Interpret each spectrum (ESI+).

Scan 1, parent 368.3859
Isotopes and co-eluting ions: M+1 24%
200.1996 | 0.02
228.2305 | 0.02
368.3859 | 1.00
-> Likely formula C24H49NO ([M+H]+, ion C24H50NO+). Estimated probability 0.93. It comes off at 563 s. CE 27.
Peak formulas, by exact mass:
- 200.1996 = C12H26NO+
- 228.2305 = C14H30NO+
- 368.3859 = precursor

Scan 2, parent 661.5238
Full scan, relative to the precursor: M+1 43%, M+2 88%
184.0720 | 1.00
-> Likely formula C36H73N2O6P ([M+H]+, ion C36H74N2O6P+). Likely class: Sphingolipids. Estimated probability 0.99. It comes off at 566 s. CE 27.
Peak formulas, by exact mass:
- 184.0720 = C5H15NO4P+

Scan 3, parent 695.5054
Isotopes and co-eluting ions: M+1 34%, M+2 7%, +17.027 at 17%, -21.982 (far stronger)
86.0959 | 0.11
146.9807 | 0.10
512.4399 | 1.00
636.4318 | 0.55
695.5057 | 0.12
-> Likely formula C37H73N2O6P ([M+Na]+, ion C37H73N2NaO6P+). Estimated probability 0.99. It comes off at 570 s. CE 27.
Peak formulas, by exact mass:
- 86.0959 = C5H12N+
- 636.4318 = C34H64NNaO6P+ (C3H9N lost)
- 695.5057 = precursor

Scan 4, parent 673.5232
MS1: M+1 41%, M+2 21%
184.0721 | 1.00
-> Likely formula C37H73N2O6P ([M+H]+, ion C37H74N2O6P+). Estimated probability 1.00. It comes off at 570 s. CE 27.
Peak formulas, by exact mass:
- 184.0721 = C5H15NO4P+

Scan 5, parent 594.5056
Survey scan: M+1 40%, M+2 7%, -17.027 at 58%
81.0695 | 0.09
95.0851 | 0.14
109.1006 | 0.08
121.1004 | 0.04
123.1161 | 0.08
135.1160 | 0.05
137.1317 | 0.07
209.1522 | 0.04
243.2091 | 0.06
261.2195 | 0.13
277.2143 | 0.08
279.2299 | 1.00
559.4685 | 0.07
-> Likely formula C36H64O5 ([M+NH4]+, ion C36H68NO5+). Estimated probability 0.97. It comes off at 572 s. CE 27.
Peak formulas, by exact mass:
- 81.0695 = C6H9+
- 95.0851 = C7H11+
- 109.1006 = C8H13+
- 121.1004 = C9H13+
- 123.1161 = C9H15+
- 135.1160 = C10H15+
- 137.1317 = C10H17+
- 209.1522 = C13H21O2+
- 243.2091 = C18H27+
- 261.2195 = C18H29O+
- 277.2143 = C18H29O2+
- 279.2299 = C18H31O2+
- 559.4685 = C36H63O4+ (H2O + NH3 lost)

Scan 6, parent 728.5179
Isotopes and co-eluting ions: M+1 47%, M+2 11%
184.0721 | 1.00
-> [M+H]+ of PC 32:3, C40H74NO8P. Estimated probability 0.97. It comes off at 573 s. CE 27.
Peak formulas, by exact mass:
- 184.0721 = C5H15NO4P+

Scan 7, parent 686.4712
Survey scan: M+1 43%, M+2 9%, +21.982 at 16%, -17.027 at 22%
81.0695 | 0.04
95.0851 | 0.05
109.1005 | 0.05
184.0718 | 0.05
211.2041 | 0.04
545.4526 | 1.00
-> Composition C37H69NO8P+; not identified further. Estimated probability 1.00. It comes off at 573 s. CE 27.
Peak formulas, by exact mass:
- 81.0695 = C6H9+
- 95.0851 = C7H11+
- 109.1005 = C8H13+
- 184.0718 = C5H15NO4P+
- 211.2041 = C14H27O+
- 545.4526 = C35H61O4+

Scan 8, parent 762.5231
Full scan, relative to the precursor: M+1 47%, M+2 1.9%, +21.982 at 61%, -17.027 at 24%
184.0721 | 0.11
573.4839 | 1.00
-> Likely formula C40H73O10P ([M+NH4]+, ion C40H77NO10P+). Estimated probability 0.91. It comes off at 575 s. CE 27.
Peak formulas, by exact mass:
- 184.0721 = C5H15NO4P+
- 573.4839 = C37H65O4+

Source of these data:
Organism: Helicoverpa armigera
Instrument: Thermo Fusion Tribrid Orbitrap
Sample: medium: artificial diet; material: whole larvae; method: positive mode; time: late response (48 h); treatment: artificial diet with rCanPI-7 protease inhibitor; sample source: Late
Dataset: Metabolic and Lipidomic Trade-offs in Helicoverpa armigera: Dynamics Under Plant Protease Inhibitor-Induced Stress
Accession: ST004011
